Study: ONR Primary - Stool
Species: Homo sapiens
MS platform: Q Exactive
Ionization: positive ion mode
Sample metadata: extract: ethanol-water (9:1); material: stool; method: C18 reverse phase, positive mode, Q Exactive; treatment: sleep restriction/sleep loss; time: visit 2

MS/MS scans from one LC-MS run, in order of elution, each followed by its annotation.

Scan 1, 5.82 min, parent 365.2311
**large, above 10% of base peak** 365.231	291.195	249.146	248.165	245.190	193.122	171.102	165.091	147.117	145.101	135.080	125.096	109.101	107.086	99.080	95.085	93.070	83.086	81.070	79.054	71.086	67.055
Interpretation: Composition C21H33O5+; not identified further. (p = 0.98).
Fragment ions: m/z 365.231 C21H33O5+ (precursor); m/z 291.195 C18H27O3+ (loss of C3H6O2); m/z 245.190 C17H25O+; m/z 193.122 C12H17O2+; m/z 171.102 C9H15O3+; m/z 165.091 C10H13O2+; m/z 147.117 C11H15+; m/z 145.101 C11H13+; m/z 109.101 C8H13+; m/z 107.086 C8H11+; m/z 99.080 C6H11O+; m/z 95.085 C7H11+; m/z 93.070 C7H9+; m/z 83.086 C6H11+; m/z 81.070 C6H9+; m/z 79.054 C6H7+; m/z 71.086 C5H11+; m/z 67.055 C5H7+

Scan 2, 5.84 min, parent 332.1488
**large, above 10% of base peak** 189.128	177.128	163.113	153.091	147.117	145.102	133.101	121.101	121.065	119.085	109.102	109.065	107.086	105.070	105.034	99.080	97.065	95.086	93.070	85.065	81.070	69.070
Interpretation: Tentative composition C18H22NO5+. (p = 0.84).
Fragment ions: m/z 189.128 C13H17O+; m/z 177.128 C12H17O+; m/z 163.113 C11H15O+; m/z 153.091 C9H13O2+; m/z 147.117 C11H15+; m/z 145.102 C11H13+; m/z 133.101 C10H13+; m/z 121.065 C8H9O+; m/z 119.085 C9H11+; m/z 109.102 C8H13+; m/z 109.065 C7H9O+; m/z 107.086 C8H11+; m/z 105.070 C8H9+; m/z 105.034 C7H5O+; m/z 99.080 C6H11O+; m/z 97.065 C6H9O+; m/z 95.086 C7H11+; m/z 93.070 C7H9+; m/z 85.065 C5H9O+; m/z 81.070 C6H9+; m/z 69.070 C5H9+

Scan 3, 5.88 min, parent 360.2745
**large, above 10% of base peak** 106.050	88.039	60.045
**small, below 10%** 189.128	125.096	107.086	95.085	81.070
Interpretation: Likely formula C19H37NO5 ([M+H]+, ion C19H38NO5+). Likely class: Carboxylic acids and derivatives. (p = 0.98).
Fragment ions: m/z 189.128 C13H17O+; m/z 107.086 C8H11+; m/z 106.050 C3H8NO3+; m/z 95.085 C7H11+; m/z 88.039 C3H6NO2+; m/z 81.070 C6H9+; m/z 60.045 C2H6NO+

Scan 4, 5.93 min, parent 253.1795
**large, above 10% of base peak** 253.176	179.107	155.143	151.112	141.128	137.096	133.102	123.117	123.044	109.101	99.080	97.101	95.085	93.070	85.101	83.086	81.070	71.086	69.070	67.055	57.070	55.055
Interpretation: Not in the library, but it fragments like FA 18:3;O offset by -42.0470 = -C3H6. (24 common, 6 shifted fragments) That gives C15H24O3 ([M+H]+). The scaffold is a hypothesis.
Fragment ions: m/z 151.112 C10H15O+; m/z 137.096 C9H13O+; m/z 133.102 C10H13+; m/z 123.117 C9H15+; m/z 109.101 C8H13+; m/z 99.080 C6H11O+; m/z 97.101 C7H13+; m/z 95.085 C7H11+; m/z 93.070 C7H9+; m/z 85.101 C6H13+; m/z 83.086 C6H11+; m/z 81.070 C6H9+; m/z 71.086 C5H11+; m/z 69.070 C5H9+; m/z 67.055 C5H7+; m/z 57.070 C4H9+; m/z 55.055 C4H7+

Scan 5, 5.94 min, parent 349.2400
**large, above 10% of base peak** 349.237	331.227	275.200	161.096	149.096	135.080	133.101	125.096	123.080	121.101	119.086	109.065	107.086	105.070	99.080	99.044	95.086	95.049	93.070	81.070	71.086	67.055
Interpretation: Best formula C18H36O4S as [M+H]+; not identified further.
Fragment ions: m/z 349.237 C18H37O4S+ (precursor); m/z 161.096 C11H13O+; m/z 149.096 C10H13O+; m/z 133.101 C10H13+; m/z 119.086 C9H11+; m/z 109.065 C7H9O+; m/z 107.086 C8H11+; m/z 105.070 C8H9+; m/z 99.080 C6H11O+; m/z 99.044 C5H7O2+; m/z 95.086 C7H11+; m/z 95.049 C6H7O+; m/z 93.070 C7H9+; m/z 81.070 C6H9+; m/z 71.086 C5H11+; m/z 67.055 C5H7+

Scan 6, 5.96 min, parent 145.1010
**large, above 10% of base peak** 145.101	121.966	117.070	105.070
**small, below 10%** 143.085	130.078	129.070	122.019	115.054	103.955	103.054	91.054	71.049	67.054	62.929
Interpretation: Composition C11H13+; not identified further. (p = 1.00).
Fragment ions: m/z 145.101 C11H13+ (precursor); m/z 130.078 C10H10+•; m/z 129.070 C10H9+ (loss of CH4); m/z 117.070 C9H9+ (loss of C2H4); m/z 115.054 C9H7+ (loss of C2H6); m/z 105.070 C8H9+ (loss of C3H4); m/z 103.054 C8H7+ (loss of C3H6); m/z 91.054 C7H7+ (loss of C4H6); m/z 67.054 C5H7+ (loss of C6H6)

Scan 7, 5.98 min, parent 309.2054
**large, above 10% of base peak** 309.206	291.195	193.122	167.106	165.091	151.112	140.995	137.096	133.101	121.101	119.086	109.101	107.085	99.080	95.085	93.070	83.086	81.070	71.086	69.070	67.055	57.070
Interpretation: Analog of FA 18:3;O; mass difference +13.9793, +O -H2. (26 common, 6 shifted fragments) So [M+H]+ of C18H28O4. The formula is firmer than the structure.
Fragment ions: m/z 309.206 C18H29O4+ (precursor); m/z 291.195 C18H27O3+ (loss of H2O); m/z 193.122 C12H17O2+; m/z 167.106 C10H15O2+; m/z 165.091 C10H13O2+; m/z 151.112 C10H15O+; m/z 137.096 C9H13O+; m/z 133.101 C10H13+; m/z 119.086 C9H11+; m/z 109.101 C8H13+; m/z 107.085 C8H11+; m/z 99.080 C6H11O+; m/z 95.085 C7H11+; m/z 93.070 C7H9+; m/z 83.086 C6H11+; m/z 81.070 C6H9+; m/z 71.086 C5H11+; m/z 69.070 C5H9+; m/z 67.055 C5H7+; m/z 57.070 C4H9+

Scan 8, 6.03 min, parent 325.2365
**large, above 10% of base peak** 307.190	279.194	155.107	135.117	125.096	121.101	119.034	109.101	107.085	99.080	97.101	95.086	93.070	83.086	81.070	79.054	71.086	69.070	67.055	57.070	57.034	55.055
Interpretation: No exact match. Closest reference: MG 16:1 ([M+H-H2O]+ 311.2581), shifted by +13.9793 (+O -H2). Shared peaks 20, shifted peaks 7. Ion formula C19H33O4+. Likely change: CH2 oxidized to a carbonyl. The scaffold is a hypothesis.
Fragment ions: m/z 135.117 C10H15+; m/z 109.101 C8H13+; m/z 107.085 C8H11+; m/z 99.080 C6H11O+; m/z 97.101 C7H13+; m/z 95.086 C7H11+; m/z 93.070 C7H9+; m/z 83.086 C6H11+; m/z 81.070 C6H9+; m/z 79.054 C6H7+; m/z 71.086 C5H11+; m/z 69.070 C5H9+; m/z 67.055 C5H7+; m/z 57.070 C4H9+; m/z 57.034 C3H5O+; m/z 55.055 C4H7+
